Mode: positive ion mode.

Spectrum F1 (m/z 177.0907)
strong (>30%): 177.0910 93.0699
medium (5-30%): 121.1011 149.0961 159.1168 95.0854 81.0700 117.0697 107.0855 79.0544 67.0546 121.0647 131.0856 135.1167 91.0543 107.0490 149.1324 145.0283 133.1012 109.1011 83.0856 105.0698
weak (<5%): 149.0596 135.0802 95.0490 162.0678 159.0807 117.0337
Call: Ion formula C11H13O2+; adduct and structure open. (p = 1.00). Observed at 5.3 min.
Assigned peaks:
  67.0546 C5H7+
  79.0544 C6H7+
  81.0700 C6H9+
  91.0543 C7H7+
  93.0699 C7H9+
  95.0490 C6H7O+
  95.0854 C7H11+
  105.0698 C8H9+
  107.0490 C7H7O+
  107.0855 C8H11+
  117.0337 C8H5O+
  117.0697 C9H9+
  121.0647 C8H9O+
  121.1011 C9H13+
  131.0856 C10H11+
  133.1012 C10H13+
  135.0802 C9H11O+
  149.0596 C9H9O2+
  149.0961 C10H13O+
  159.0807 C11H11O+
  162.0678 C10H10O2+•
  177.0910 C11H13O2+ precursor

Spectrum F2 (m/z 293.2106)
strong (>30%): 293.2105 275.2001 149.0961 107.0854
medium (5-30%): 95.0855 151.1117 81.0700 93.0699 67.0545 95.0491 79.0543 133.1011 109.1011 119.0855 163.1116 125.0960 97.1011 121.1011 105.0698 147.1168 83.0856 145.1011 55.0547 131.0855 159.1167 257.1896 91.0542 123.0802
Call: Ion formula C18H29O3+; adduct and structure open. Likely class: Fatty Acyls. (p = 1.00). Observed at 4.9 min.
Assigned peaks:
  55.0547 C4H7+
  67.0545 C5H7+
  79.0543 C6H7+
  81.0700 C6H9+
  83.0856 C6H11+
  91.0542 C7H7+
  93.0699 C7H9+
  95.0491 C6H7O+
  95.0855 C7H11+
  97.1011 C7H13+
  105.0698 C8H9+
  107.0854 C8H11+
  109.1011 C8H13+
  119.0855 C9H11+
  121.1011 C9H13+
  123.0802 C8H11O+
  125.0960 C8H13O+
  131.0855 C10H11+
  133.1011 C10H13+
  145.1011 C11H13+
  147.1168 C11H15+
  149.0961 C10H13O+
  151.1117 C10H15O+
  159.1167 C12H15+
  163.1116 C11H15O+
  257.1896 C18H25O+
  275.2001 C18H27O2+
  293.2105 C18H29O3+ precursor

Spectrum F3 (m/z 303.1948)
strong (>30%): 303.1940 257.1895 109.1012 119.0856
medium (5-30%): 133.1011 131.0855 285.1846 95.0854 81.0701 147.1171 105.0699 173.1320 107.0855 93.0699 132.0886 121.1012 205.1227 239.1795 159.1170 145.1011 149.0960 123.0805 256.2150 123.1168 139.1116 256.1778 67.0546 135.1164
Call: Ion formula C19H27O3+; adduct and structure open. (p = 1.00). Observed at 5.4 min.
Assigned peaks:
  67.0546 C5H7+
  81.0701 C6H9+
  93.0699 C7H9+
  95.0854 C7H11+
  105.0699 C8H9+
  107.0855 C8H11+
  109.1012 C8H13+
  119.0856 C9H11+
  121.1012 C9H13+
  123.0805 C8H11O+
  123.1168 C9H15+
  131.0855 C10H11+
  133.1011 C10H13+
  135.1164 C10H15+
  139.1116 C9H15O+
  145.1011 C11H13+
  147.1171 C11H15+
  149.0960 C10H13O+
  159.1170 C12H15+
  173.1320 C13H17+
  205.1227 C13H17O2+
  239.1795 C18H23+
  257.1895 C18H25O+
  285.1846 C19H25O2+
  303.1940 C19H27O3+ precursor

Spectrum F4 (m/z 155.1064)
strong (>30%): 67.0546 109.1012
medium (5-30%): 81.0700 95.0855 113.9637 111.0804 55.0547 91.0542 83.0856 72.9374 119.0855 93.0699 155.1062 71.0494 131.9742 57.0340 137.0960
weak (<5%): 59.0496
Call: Ion formula C9H15O2+; adduct and structure open. (p = 1.00). Observed at 5.5 min.
Assigned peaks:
  55.0547 C4H7+
  57.0340 C3H5O+
  59.0496 C3H7O+
  67.0546 C5H7+
  71.0494 C4H7O+
  81.0700 C6H9+
  83.0856 C6H11+
  91.0542 C7H7+
  93.0699 C7H9+
  95.0855 C7H11+
  109.1012 C8H13+
  111.0804 C7H11O+
  119.0855 C9H11+
  137.0960 C9H13O+
  155.1062 C9H15O2+ precursor

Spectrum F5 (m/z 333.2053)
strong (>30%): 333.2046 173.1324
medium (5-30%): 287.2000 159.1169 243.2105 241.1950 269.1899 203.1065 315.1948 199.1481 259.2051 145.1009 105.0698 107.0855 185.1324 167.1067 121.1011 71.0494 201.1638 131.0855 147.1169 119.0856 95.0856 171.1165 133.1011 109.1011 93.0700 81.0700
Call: Ion formula C20H29O4+; adduct and structure open. (p = 1.00). Observed at 4.9 min.
Assigned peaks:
  71.0494 C4H7O+
  81.0700 C6H9+
  93.0700 C7H9+
  95.0856 C7H11+
  105.0698 C8H9+
  107.0855 C8H11+
  109.1011 C8H13+
  119.0856 C9H11+
  121.1011 C9H13+
  131.0855 C10H11+
  133.1011 C10H13+
  145.1009 C11H13+
  147.1169 C11H15+
  159.1169 C12H15+
  167.1067 C10H15O2+
  171.1165 C13H15+
  173.1324 C13H17+
  185.1324 C14H17+
  199.1481 C15H19+
  201.1638 C15H21+
  203.1065 C13H15O2+
  241.1950 C18H25+
  243.2105 C18H27+
  259.2051 C18H27O+
  269.1899 C19H25O+
  287.2000 C19H27O2+
  315.1948 C20H27O3+
  333.2046 C20H29O4+ precursor

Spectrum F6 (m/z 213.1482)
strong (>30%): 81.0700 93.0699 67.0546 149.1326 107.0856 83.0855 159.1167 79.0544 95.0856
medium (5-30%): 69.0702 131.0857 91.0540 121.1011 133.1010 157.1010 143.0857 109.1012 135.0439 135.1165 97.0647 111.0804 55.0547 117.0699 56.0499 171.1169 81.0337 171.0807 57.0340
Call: Ion formula C12H21O3+; adduct and structure open. (p = 1.00). Observed at 5.7 min.
Assigned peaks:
  55.0547 C4H7+
  57.0340 C3H5O+
  67.0546 C5H7+
  69.0702 C5H9+
  79.0544 C6H7+
  81.0337 C5H5O+
  81.0700 C6H9+
  83.0855 C6H11+
  91.0540 C7H7+
  93.0699 C7H9+
  95.0856 C7H11+
  97.0647 C6H9O+
  107.0856 C8H11+
  109.1012 C8H13+
  111.0804 C7H11O+
  117.0699 C9H9+
  121.1011 C9H13+
  131.0857 C10H11+
  133.1010 C10H13+
  135.1165 C10H15+
  143.0857 C11H11+
  149.1326 C11H17+
  159.1167 C12H15+

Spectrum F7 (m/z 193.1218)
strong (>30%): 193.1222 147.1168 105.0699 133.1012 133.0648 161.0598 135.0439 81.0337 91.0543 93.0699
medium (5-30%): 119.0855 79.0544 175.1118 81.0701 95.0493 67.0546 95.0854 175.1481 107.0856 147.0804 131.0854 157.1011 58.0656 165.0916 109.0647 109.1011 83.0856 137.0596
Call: Ion formula C12H17O2+; adduct and structure open. (p = 1.00). Observed at 5.3 min.
Assigned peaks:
  67.0546 C5H7+
  79.0544 C6H7+
  81.0337 C5H5O+
  81.0701 C6H9+
  83.0856 C6H11+
  91.0543 C7H7+
  93.0699 C7H9+
  95.0493 C6H7O+
  95.0854 C7H11+
  105.0699 C8H9+
  107.0856 C8H11+
  109.0647 C7H9O+
  109.1011 C8H13+
  119.0855 C9H11+
  131.0854 C10H11+
  133.0648 C9H9O+
  133.1012 C10H13+
  135.0439 C8H7O2+
  137.0596 C8H9O2+
  147.0804 C10H11O+
  147.1168 C11H15+
  157.1011 C12H13+
  165.0916 C10H13O2+
  175.1118 C12H15O+
  193.1222 C12H17O2+ precursor

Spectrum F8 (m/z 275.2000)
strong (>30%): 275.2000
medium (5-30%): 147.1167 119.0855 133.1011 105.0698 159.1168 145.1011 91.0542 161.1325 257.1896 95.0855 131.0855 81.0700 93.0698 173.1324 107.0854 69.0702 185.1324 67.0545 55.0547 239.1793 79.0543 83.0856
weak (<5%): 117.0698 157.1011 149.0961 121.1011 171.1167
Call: Ion formula C18H27O2+; adduct and structure open. (p = 1.00). Observed at 5.0 min.
Assigned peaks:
  55.0547 C4H7+
  67.0545 C5H7+
  69.0702 C5H9+
  79.0543 C6H7+
  81.0700 C6H9+
  83.0856 C6H11+
  91.0542 C7H7+
  93.0698 C7H9+
  95.0855 C7H11+
  105.0698 C8H9+
  107.0854 C8H11+
  117.0698 C9H9+
  119.0855 C9H11+
  121.1011 C9H13+
  131.0855 C10H11+
  133.1011 C10H13+
  145.1011 C11H13+
  147.1167 C11H15+
  149.0961 C10H13O+
  157.1011 C12H13+
  159.1168 C12H15+
  161.1325 C12H17+
  171.1167 C13H15+
  173.1324 C13H17+
  185.1324 C14H17+
  239.1793 C18H23+
  257.1896 C18H25O+
  275.2000 C18H27O2+ precursor

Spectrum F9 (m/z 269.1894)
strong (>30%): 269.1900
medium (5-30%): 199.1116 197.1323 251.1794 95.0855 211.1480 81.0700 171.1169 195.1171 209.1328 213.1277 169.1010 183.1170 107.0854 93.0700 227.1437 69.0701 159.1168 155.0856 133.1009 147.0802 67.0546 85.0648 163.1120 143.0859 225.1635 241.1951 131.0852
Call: Ion formula C19H25O+; adduct and structure open. (p = 1.00). Observed at 5.1 min.
Assigned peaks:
  67.0546 C5H7+
  69.0701 C5H9+
  81.0700 C6H9+
  85.0648 C5H9O+
  93.0700 C7H9+
  95.0855 C7H11+
  107.0854 C8H11+
  131.0852 C10H11+
  133.1009 C10H13+
  143.0859 C11H11+
  147.0802 C10H11O+
  155.0856 C12H11+
  159.1168 C12H15+
  163.1120 C11H15O+
  169.1010 C13H13+
  171.1169 C13H15+
  183.1170 C14H15+
  195.1171 C15H15+
  197.1323 C15H17+
  199.1116 C14H15O+
  209.1328 C16H17+
  211.1480 C16H19+
  213.1277 C15H17O+
  225.1635 C17H21+
  227.1437 C16H19O+
  241.1951 C18H25+
  251.1794 C19H23+
  269.1900 C19H25O+ precursor

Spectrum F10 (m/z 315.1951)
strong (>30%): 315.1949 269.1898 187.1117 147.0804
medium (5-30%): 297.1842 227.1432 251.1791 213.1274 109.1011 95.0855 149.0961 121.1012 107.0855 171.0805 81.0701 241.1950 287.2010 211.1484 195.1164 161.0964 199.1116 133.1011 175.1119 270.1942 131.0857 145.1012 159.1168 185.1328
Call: Ion formula C20H27O3+; adduct and structure open. (p = 1.00). Observed at 5.6 min.
Assigned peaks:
  81.0701 C6H9+
  95.0855 C7H11+
  107.0855 C8H11+
  109.1011 C8H13+
  121.1012 C9H13+
  131.0857 C10H11+
  133.1011 C10H13+
  145.1012 C11H13+
  147.0804 C10H11O+
  149.0961 C10H13O+
  159.1168 C12H15+
  161.0964 C11H13O+
  171.0805 C12H11O+
  175.1119 C12H15O+
  185.1328 C14H17+
  187.1117 C13H15O+
  195.1164 C15H15+
  199.1116 C14H15O+
  211.1484 C16H19+
  213.1274 C15H17O+
  227.1432 C16H19O+
  241.1950 C18H25+
  251.1791 C19H23+
  269.1898 C19H25O+
  287.2010 C19H27O2+
  297.1842 C20H25O2+
  315.1949 C20H27O3+ precursor

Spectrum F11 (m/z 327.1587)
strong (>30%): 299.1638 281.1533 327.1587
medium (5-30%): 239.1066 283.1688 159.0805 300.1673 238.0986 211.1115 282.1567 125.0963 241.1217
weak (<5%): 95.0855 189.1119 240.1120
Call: Ion formula C20H23O4+; adduct and structure open. (p = 1.00). Observed at 5.4 min.
Assigned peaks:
  95.0855 C7H11+
  125.0963 C8H13O+
  159.0805 C11H11O+
  189.1119 C9H17O4+
  211.1115 C15H15O+
  239.1066 C16H15O2+
  241.1217 C16H17O2+
  281.1533 C19H21O2+
  283.1688 C19H23O2+
  299.1638 C19H23O3+
  327.1587 C20H23O4+ precursor

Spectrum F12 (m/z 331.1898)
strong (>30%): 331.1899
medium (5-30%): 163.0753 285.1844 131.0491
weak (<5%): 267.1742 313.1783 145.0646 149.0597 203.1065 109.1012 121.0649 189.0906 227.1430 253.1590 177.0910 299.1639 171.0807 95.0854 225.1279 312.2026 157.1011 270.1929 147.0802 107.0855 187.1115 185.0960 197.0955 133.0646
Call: Ion formula C20H27O4+; adduct and structure open. (p = 1.00). Observed at 5.1 min.
Assigned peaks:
  95.0854 C7H11+
  107.0855 C8H11+
  109.1012 C8H13+
  121.0649 C8H9O+
  131.0491 C9H7O+
  133.0646 C9H9O+
  145.0646 C10H9O+
  147.0802 C10H11O+
  149.0597 C9H9O2+
  157.1011 C12H13+
  163.0753 C10H11O2+
  171.0807 C12H11O+
  177.0910 C11H13O2+
  185.0960 C13H13O+
  187.1115 C13H15O+
  189.0906 C12H13O2+
  197.0955 C14H13O+
  203.1065 C13H15O2+
  225.1279 C16H17O+
  227.1430 C16H19O+
  253.1590 C18H21O+
  267.1742 C19H23O+
  285.1844 C19H25O2+
  299.1639 C19H23O3+
  331.1899 C20H27O4+ precursor

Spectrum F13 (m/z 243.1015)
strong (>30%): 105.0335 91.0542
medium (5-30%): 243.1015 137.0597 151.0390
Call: Ion formula C15H15O3+; adduct and structure open. (p = 1.00). Observed at 5.1 min.
Assigned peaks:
  91.0542 C7H7+
  105.0335 C7H5O+
  137.0597 C8H9O2+
  151.0390 C8H7O3+
  243.1015 C15H15O3+ precursor

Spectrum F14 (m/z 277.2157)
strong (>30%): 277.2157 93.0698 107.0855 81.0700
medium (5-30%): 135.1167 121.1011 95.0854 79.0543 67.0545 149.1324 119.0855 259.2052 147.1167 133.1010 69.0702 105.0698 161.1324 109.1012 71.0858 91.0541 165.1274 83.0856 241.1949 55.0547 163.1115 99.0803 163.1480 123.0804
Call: Ion formula C18H29O2+; adduct and structure open. (p = 1.00). Observed at 5.5 min.
Assigned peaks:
  55.0547 C4H7+
  67.0545 C5H7+
  69.0702 C5H9+
  71.0858 C5H11+
  79.0543 C6H7+
  81.0700 C6H9+
  83.0856 C6H11+
  91.0541 C7H7+
  93.0698 C7H9+
  95.0854 C7H11+
  99.0803 C6H11O+
  105.0698 C8H9+
  107.0855 C8H11+
  109.1012 C8H13+
  119.0855 C9H11+
  121.1011 C9H13+
  123.0804 C8H11O+
  133.1010 C10H13+
  135.1167 C10H15+
  147.1167 C11H15+
  149.1324 C11H17+
  161.1324 C12H17+
  163.1115 C11H15O+
  163.1480 C12H19+
  165.1274 C11H17O+
  241.1949 C18H25+
  259.2052 C18H27O+
  277.2157 C18H29O2+ precursor

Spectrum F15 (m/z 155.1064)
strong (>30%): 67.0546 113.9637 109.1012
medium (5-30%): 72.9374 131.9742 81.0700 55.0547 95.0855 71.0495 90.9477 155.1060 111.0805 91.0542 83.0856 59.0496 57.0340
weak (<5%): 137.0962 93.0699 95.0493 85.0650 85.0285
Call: Ion formula C9H15O2+; adduct and structure open. (p = 1.00). Observed at 4.9 min.
Assigned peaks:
  55.0547 C4H7+
  57.0340 C3H5O+
  59.0496 C3H7O+
  67.0546 C5H7+
  71.0495 C4H7O+
  81.0700 C6H9+
  83.0856 C6H11+
  85.0285 C4H5O2+
  85.0650 C5H9O+
  91.0542 C7H7+
  93.0699 C7H9+
  95.0493 C6H7O+
  95.0855 C7H11+
  109.1012 C8H13+
  111.0805 C7H11O+
  137.0962 C9H13O+
  155.1060 C9H15O2+ precursor

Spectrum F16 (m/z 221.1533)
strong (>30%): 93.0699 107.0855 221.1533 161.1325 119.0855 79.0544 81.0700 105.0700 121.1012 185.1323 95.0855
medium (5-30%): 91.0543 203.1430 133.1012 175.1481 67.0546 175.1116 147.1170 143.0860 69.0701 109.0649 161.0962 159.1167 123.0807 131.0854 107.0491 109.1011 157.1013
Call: Ion formula C14H21O2+; adduct and structure open. (p = 1.00). Observed at 5.2 min.
Assigned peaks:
  67.0546 C5H7+
  69.0701 C5H9+
  79.0544 C6H7+
  81.0700 C6H9+
  91.0543 C7H7+
  93.0699 C7H9+
  95.0855 C7H11+
  105.0700 C8H9+
  107.0491 C7H7O+
  107.0855 C8H11+
  109.0649 C7H9O+
  109.1011 C8H13+
  119.0855 C9H11+
  121.1012 C9H13+
  123.0807 C8H11O+
  131.0854 C10H11+
  133.1012 C10H13+
  143.0860 C11H11+
  147.1170 C11H15+
  157.1013 C12H13+
  159.1167 C12H15+
  161.0962 C11H13O+
  161.1325 C12H17+
  175.1116 C12H15O+
  175.1481 C13H19+
  185.1323 C14H17+
  203.1430 C14H19O+
  221.1533 C14H21O2+ precursor

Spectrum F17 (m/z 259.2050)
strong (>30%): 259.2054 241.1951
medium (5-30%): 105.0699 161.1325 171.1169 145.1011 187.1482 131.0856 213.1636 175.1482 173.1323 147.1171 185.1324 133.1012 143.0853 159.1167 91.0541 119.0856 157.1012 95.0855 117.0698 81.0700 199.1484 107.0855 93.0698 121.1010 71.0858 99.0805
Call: Ion formula C18H27O+; adduct and structure open. (p = 1.00) Possibly an in-source product of F14. Observed at 5.5 min.
Assigned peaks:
  71.0858 C5H11+
  81.0700 C6H9+
  91.0541 C7H7+
  93.0698 C7H9+
  95.0855 C7H11+
  99.0805 C6H11O+
  105.0699 C8H9+
  107.0855 C8H11+
  117.0698 C9H9+
  119.0856 C9H11+
  121.1010 C9H13+
  131.0856 C10H11+
  133.1012 C10H13+
  143.0853 C11H11+
  145.1011 C11H13+
  147.1171 C11H15+
  157.1012 C12H13+
  159.1167 C12H15+
  161.1325 C12H17+
  171.1169 C13H15+
  173.1323 C13H17+
  175.1482 C13H19+
  185.1324 C14H17+
  187.1482 C14H19+
  199.1484 C15H19+
  213.1636 C16H21+
  241.1951 C18H25+
  259.2054 C18H27O+ precursor

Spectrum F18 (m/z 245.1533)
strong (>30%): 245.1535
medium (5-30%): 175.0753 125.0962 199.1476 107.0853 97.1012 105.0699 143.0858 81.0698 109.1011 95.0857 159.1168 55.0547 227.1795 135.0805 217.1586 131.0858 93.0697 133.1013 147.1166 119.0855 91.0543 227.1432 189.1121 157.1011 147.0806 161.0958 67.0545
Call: Ion formula C16H21O2+; adduct and structure open. (p = 1.00). Observed at 5.8 min.
Assigned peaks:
  55.0547 C4H7+
  67.0545 C5H7+
  81.0698 C6H9+
  91.0543 C7H7+
  93.0697 C7H9+
  95.0857 C7H11+
  97.1012 C7H13+
  105.0699 C8H9+
  107.0853 C8H11+
  109.1011 C8H13+
  119.0855 C9H11+
  125.0962 C8H13O+
  131.0858 C10H11+
  133.1013 C10H13+
  135.0805 C9H11O+
  143.0858 C11H11+
  147.0806 C10H11O+
  147.1166 C11H15+
  157.1011 C12H13+
  159.1168 C12H15+
  161.0958 C11H13O+
  175.0753 C11H11O2+
  199.1476 C15H19+
  217.1586 C15H21O+
  227.1432 C16H19O+
  245.1535 C16H21O2+ precursor

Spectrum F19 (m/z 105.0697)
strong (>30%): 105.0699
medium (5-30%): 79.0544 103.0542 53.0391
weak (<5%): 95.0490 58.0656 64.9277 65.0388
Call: Ion formula C8H9+; adduct and structure open. May be an in-source fragment. (p = 1.00). Observed at 5.4 min.
Assigned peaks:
  53.0391 C4H5+
  65.0388 C5H5+
  79.0544 C6H7+
  105.0699 C8H9+ precursor

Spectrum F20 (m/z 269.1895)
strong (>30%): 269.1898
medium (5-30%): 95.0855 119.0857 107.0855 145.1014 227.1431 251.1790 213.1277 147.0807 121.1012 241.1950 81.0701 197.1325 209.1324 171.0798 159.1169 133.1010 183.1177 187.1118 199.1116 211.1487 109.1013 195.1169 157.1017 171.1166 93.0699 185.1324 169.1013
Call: Ion formula C19H25O+; adduct and structure open. May be an in-source fragment. (p = 1.00). Observed at 5.7 min.
Assigned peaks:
  81.0701 C6H9+
  93.0699 C7H9+
  95.0855 C7H11+
  107.0855 C8H11+
  109.1013 C8H13+
  119.0857 C9H11+
  121.1012 C9H13+
  133.1010 C10H13+
  145.1014 C11H13+
  147.0807 C10H11O+
  157.1017 C12H13+
  159.1169 C12H15+
  169.1013 C13H13+
  171.0798 C12H11O+
  171.1166 C13H15+
  183.1177 C14H15+
  185.1324 C14H17+
  187.1118 C13H15O+
  195.1169 C15H15+
  197.1325 C15H17+
  199.1116 C14H15O+
  209.1324 C16H17+
  211.1487 C16H19+
  213.1277 C15H17O+
  227.1431 C16H19O+
  241.1950 C18H25+
  251.1790 C19H23+
  269.1898 C19H25O+ precursor

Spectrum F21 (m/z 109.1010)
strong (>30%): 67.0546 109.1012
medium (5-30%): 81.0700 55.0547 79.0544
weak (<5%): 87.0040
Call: Ion formula C8H13+; adduct and structure open. (p = 1.00). Observed at 5.5 min.
Assigned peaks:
  55.0547 C4H7+
  67.0546 C5H7+
  79.0544 C6H7+
  81.0700 C6H9+
  109.1012 C8H13+ precursor

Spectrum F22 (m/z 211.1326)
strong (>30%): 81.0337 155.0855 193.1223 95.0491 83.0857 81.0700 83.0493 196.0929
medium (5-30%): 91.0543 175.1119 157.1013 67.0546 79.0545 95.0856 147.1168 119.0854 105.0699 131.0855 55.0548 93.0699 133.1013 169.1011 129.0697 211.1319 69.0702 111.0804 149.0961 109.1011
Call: Ion formula C12H19O3+; adduct and structure open. (p = 1.00). Observed at 5.2 min.
Assigned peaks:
  55.0548 C4H7+
  67.0546 C5H7+
  69.0702 C5H9+
  79.0545 C6H7+
  81.0337 C5H5O+
  81.0700 C6H9+
  83.0493 C5H7O+
  83.0857 C6H11+
  91.0543 C7H7+
  93.0699 C7H9+
  95.0491 C6H7O+
  95.0856 C7H11+
  105.0699 C8H9+
  109.1011 C8H13+
  111.0804 C7H11O+
  119.0854 C9H11+
  129.0697 C10H9+
  131.0855 C10H11+
  133.1013 C10H13+
  147.1168 C11H15+
  149.0961 C10H13O+
  157.1013 C12H13+
  175.1119 C12H15O+
  193.1223 C12H17O2+
  211.1319 C12H19O3+ precursor

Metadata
MS platform: Q Exactive
Preparation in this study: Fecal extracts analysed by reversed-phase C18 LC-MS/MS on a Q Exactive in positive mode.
Run type: medium control
Dataset: ONR Primary - Rat - fecal
Tags: ONR, Stool, metabolomics, sleep, GNPS
